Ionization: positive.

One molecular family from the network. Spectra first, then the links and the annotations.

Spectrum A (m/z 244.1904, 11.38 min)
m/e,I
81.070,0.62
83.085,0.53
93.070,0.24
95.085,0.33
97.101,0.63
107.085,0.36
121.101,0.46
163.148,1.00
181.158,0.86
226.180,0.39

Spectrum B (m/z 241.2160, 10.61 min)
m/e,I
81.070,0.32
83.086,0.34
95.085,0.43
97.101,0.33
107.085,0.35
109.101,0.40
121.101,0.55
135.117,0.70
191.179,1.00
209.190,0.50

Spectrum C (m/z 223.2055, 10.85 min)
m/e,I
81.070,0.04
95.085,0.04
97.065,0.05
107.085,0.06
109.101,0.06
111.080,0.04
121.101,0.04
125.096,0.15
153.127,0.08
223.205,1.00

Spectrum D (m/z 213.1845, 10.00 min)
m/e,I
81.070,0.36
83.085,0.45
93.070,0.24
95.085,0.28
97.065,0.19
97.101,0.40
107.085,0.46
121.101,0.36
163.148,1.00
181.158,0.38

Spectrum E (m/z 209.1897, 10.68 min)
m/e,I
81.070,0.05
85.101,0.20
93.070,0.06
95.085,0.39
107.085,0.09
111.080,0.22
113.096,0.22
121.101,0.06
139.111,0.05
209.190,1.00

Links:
D to B: +28.031, +C2H4
E to B: +32.026, +CH4O
D to A: +31.006, +HNO
E to C: +14.016, +CH2

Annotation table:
B: C15H28O2, seen as [M+H]+: FA 14:1 methyl ester. Class: fatty acid ester.
D: analog of B with -C2H4: C13H24O2 as [M+H]+ (level 3). Likely change: C2H4 fewer (chain two carbons shorter).
E: Composition C14H25O+; not identified further.
A: Composition C13H26NO3+; not identified further.
C: Likely formula C15H26O ([M+H]+, ion C15H27O+).
